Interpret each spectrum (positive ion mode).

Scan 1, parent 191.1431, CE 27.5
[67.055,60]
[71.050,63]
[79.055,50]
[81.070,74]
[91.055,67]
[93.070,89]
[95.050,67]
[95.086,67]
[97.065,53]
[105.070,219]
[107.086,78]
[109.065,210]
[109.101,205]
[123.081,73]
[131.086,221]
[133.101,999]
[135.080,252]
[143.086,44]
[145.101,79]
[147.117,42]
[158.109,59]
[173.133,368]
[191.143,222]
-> Main product ions: 173.133 C13H17+, 133.101 C10H13+. The ion is C13H19O+. Estimated probability 1.00.

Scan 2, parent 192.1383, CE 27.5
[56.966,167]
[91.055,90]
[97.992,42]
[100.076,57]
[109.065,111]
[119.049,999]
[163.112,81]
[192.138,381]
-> Peaks explained: 119.049 C8H7O+, 109.065 C7H9O+. The ion is C12H18NO+. Class: Benzene and substituted derivatives. Estimated probability 1.00.

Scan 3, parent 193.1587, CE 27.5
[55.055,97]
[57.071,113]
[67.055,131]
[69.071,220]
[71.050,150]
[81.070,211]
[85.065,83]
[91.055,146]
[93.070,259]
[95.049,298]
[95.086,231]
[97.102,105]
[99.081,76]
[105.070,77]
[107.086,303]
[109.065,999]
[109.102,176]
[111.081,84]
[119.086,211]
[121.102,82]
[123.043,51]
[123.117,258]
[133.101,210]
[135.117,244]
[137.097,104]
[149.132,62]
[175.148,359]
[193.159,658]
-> Fragment formulas: 175.148 C13H19+, 109.065 C7H9O+. The ion is C13H21O+. Estimated probability 1.00.
Structure candidates for C13H20O [M+H]+, most likely first: Ionone, CC(=O)C=CC1C(C)=CCCC1(C)C, p=39%; pseudoionone, CC(=O)C=CC=C(C)CCC=C(C)C, p=10%; 7-methyl-4-propan-2-yl-1,3,3a,4,5,7a-hexahydroinden-2-one, CC1=CCC(C(C)C)C2CC(=O)CC12, p=4%; other, p=47%

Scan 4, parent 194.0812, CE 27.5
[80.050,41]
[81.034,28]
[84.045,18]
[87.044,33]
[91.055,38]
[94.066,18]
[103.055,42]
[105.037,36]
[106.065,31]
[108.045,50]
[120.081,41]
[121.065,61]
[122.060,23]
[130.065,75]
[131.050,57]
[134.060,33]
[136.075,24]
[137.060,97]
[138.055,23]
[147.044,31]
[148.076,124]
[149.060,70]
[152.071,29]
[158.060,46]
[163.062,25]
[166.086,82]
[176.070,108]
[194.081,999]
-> The ion is C10H12NO3+. Estimated probability 0.98.

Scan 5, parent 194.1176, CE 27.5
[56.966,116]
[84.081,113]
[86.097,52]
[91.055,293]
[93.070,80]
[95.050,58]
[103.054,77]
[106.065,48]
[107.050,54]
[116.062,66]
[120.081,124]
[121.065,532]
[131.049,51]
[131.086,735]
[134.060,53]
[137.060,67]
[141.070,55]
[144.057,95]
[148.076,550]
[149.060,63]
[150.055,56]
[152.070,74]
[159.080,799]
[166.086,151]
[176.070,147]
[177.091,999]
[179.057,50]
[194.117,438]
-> Main product ions: 177.091 C11H13O2+, 159.080 C11H11O+, 148.076 C9H10NO+, 131.086 C10H11+, 121.065 C8H9O+, 91.055 C7H7+. The ion is C11H16NO2+. Estimated probability 0.99.

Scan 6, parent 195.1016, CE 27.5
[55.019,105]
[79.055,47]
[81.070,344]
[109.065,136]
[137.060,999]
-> The ion is C11H15O3+. Estimated probability 1.00.

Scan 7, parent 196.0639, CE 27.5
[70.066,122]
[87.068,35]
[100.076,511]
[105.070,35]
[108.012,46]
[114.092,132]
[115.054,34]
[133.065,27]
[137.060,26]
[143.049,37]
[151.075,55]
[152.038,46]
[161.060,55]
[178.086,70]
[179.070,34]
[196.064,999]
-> Main product ions: 152.038 C4H10NO3S+, 114.092 C6H12NO+, 108.012 C2H6NO2S+, 100.076 C5H10NO+, 70.066 C4H8N+. MES, O=S(=O)(O)CCN1CCOCC1; C6H13NO4S, [M+H]+. No standard was run. Class: Oxazinanes. Estimated probability 0.94.
Structure candidates for C6H13NO4S [M+H]+, most likely first: MES, O=S(=O)(O)CCN1CCOCC1, p=94%; other, p=6%

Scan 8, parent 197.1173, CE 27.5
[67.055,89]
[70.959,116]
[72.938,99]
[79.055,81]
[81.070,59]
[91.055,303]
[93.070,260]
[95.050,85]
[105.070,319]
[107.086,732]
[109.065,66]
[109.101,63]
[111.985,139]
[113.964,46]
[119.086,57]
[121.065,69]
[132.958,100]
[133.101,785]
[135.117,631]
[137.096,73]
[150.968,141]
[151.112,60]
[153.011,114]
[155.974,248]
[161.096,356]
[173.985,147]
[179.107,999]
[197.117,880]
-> Fragments: 179.107 C11H15O2+, 135.117 C10H15+, 133.101 C10H13+, 107.086 C8H11+. Tentative: Loliolide (C11H16O3, [M+H]+), CC1(C)CC(O)CC2(C)OC(=O)C=C12, or a close isomer. (Organoheterocyclic compounds / Benzofurans).

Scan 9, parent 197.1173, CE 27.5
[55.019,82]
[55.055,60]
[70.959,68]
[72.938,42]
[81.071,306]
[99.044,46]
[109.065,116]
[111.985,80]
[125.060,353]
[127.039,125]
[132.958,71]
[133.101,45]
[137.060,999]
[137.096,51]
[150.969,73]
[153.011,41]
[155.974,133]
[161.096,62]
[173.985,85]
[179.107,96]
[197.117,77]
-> The ion is C11H17O3+. Estimated probability 1.00.

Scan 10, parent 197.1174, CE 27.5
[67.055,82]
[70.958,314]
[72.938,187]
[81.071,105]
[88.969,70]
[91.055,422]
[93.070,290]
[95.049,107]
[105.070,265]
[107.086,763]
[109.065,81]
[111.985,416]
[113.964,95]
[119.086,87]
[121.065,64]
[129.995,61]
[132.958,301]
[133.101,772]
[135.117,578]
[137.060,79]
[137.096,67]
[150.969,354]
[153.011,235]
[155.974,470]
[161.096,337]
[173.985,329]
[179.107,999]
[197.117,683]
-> Tentative: Loliolide (C11H16O3, [M+H]+), CC1(C)CC(O)CC2(C)OC(=O)C=C12, or a close isomer. (Organoheterocyclic compounds / Benzofurans).

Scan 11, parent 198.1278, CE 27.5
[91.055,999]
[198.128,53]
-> The ion is C14H16N+. Class: Benzene and substituted derivatives. Estimated probability 1.00.

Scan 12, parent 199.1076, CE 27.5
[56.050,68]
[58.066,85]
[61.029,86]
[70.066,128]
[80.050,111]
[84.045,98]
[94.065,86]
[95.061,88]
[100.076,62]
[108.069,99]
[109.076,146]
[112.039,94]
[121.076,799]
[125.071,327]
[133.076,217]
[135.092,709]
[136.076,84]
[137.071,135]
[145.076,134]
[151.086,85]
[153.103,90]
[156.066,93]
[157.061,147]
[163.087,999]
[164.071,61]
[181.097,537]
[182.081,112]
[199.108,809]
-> Likely formula C9H14N2O3 ([M+H]+, ion C9H15N2O3+). Class: Diazines. Estimated probability 0.96.
Structure candidates for C9H14N2O3 [M+H]+, most likely first: 4-(6-methylpyrazin-2-yl)butane-1,2,3-triol, Cc1cncc(CC(O)C(O)CO)n1, p=16%; 2-Methyl-3-(2',3',4'-trihydroxybutyl)pyrazine, Cc1nccnc1CC(O)C(O)CO, p=13%; other, p=71%

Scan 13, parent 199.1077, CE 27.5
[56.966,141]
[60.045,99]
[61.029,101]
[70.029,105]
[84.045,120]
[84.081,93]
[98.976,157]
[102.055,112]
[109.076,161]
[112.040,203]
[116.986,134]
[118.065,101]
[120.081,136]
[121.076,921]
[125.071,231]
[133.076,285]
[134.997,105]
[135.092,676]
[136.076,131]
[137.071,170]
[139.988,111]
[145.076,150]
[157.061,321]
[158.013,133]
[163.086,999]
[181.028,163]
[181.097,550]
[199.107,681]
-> Fragments: 163.086 C9H11N2O+, 121.076 C7H9N2+. Likely formula C9H14N2O3 ([M+H]+, ion C9H15N2O3+). Class: Diazines. Estimated probability 0.92.
Structure candidates for C9H14N2O3 [M+H]+, most likely first: 4-(6-methylpyrazin-2-yl)butane-1,2,3-triol, Cc1cncc(CC(O)C(O)CO)n1, p=16%; 2-Methyl-3-(2',3',4'-trihydroxybutyl)pyrazine, Cc1nccnc1CC(O)C(O)CO, p=13%; other, p=71%

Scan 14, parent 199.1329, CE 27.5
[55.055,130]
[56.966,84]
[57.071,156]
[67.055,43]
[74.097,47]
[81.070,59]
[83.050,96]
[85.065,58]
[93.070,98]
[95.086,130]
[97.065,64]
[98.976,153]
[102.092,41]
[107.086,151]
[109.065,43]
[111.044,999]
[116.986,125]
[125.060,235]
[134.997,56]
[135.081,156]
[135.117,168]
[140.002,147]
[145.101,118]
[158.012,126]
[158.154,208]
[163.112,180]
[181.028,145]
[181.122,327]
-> Likely formula C11H18O3 ([M+H]+, ion C11H19O3+). Estimated probability 0.93.

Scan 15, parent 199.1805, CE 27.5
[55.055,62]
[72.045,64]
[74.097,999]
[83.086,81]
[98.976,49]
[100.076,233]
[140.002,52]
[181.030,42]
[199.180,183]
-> Peaks explained: 100.076 C5H10NO+, 83.086 C6H11+, 74.097 C4H12N+, 72.045 C3H6NO+, 55.055 C4H7+. Likely formula C11H22N2O ([M+H]+, ion C11H23N2O+). Class: Organic carbonic acids and derivatives. Estimated probability 0.95.
Structure candidates for C11H22N2O [M+H]+, most likely first: 3-cyclohexyl-1,1-diethylurea, CCN(CC)C(=O)NC1CCCCC1, p=20%; other, p=80%

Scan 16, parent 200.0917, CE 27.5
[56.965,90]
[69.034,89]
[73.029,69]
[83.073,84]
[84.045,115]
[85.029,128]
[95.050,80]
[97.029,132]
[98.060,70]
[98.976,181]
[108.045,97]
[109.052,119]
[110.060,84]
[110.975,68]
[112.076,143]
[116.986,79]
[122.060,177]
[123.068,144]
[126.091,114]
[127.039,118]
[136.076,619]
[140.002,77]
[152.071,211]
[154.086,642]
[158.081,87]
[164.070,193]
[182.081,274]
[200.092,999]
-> The ion is C9H14NO4+. Estimated probability 0.97.

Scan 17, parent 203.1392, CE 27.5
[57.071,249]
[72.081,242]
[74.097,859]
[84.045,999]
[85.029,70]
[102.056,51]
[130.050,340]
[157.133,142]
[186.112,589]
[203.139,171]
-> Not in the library, but it fragments like Theanine (CCN=C(O)CCC(N)C(=O)O) offset by +28.0313 = +C2H4. Formula C9H18N2O3, [M+H]+. The formula is firmer than the structure.

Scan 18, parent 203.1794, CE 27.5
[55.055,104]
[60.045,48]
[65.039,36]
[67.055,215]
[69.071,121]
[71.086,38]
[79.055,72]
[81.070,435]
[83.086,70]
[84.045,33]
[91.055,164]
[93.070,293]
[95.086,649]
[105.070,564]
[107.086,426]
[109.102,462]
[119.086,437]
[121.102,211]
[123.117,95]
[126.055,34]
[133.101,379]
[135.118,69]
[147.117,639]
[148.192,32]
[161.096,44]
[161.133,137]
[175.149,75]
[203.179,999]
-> Peaks explained: 147.117 C11H15+, 109.102 C8H13+, 105.070 C8H9+, 95.086 C7H11+. The ion is C15H23+. Estimated probability 1.00.

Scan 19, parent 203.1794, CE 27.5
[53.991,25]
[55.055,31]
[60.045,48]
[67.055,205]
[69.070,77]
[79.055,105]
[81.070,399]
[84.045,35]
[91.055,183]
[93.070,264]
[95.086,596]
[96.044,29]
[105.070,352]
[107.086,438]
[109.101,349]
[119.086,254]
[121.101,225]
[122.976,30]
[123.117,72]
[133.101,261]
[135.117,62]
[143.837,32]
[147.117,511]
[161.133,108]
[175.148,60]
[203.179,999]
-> Fragments: 147.117 C11H15+, 107.086 C8H11+, 95.086 C7H11+. The ion is C15H23+. Estimated probability 1.00.

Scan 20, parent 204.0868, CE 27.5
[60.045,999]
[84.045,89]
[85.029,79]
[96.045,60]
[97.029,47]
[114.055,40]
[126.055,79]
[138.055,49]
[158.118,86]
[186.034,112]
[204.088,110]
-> Fragments: 126.055 C6H8NO2+, 85.029 C4H5O2+, 84.045 C4H6NO+, 60.045 C2H6NO+. The ion is C8H14NO5+. Estimated probability 1.00.
Structure candidates, most likely first: N-Acetyl-glucopyranosylamine, CC(=O)NC1OC(CO)C(O)C(O)C1O as [M+H-H2O]+, p=11%; CC(=O)NC1C(O)C2COC(O2)C1O as [M+H]+, p=5%; N-acetylglucosamine, CC(=O)NC1C(O)OC(CO)C(O)C1O as [M+H-H2O]+, p=4%; other, p=80%

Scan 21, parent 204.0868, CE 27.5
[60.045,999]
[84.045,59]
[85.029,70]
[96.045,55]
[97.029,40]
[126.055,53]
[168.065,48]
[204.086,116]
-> The ion is C8H14NO5+. Estimated probability 0.99.
Structure candidates, most likely first: N-Acetyl-glucopyranosylamine, CC(=O)NC1OC(CO)C(O)C(O)C1O as [M+H-H2O]+, p=8%; CC1=NC2C(O1)OC(CO)C(O)C2O as [M+H]+, p=3%; CC(=O)NC1C2OCC(O2)C(O)C1O as [M+H]+, p=3%; other, p=86%

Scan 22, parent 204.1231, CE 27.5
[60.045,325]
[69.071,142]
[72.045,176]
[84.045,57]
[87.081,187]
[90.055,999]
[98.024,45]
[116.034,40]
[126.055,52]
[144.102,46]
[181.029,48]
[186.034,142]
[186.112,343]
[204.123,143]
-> Fragments: 186.112 C9H16NO3+, 90.055 C3H8NO2+, 87.081 C5H11O+, 60.045 C2H6NO+. The ion is C9H18NO4+. Class: Carboxylic acids and derivatives. Estimated probability 1.00.

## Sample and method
Species named by the depositors: Marchantia polymorpha
MS platform: Q Exactive
Data set: Reference metabolome of Marchantia polymorpha, several tissues, redundant spectra removed
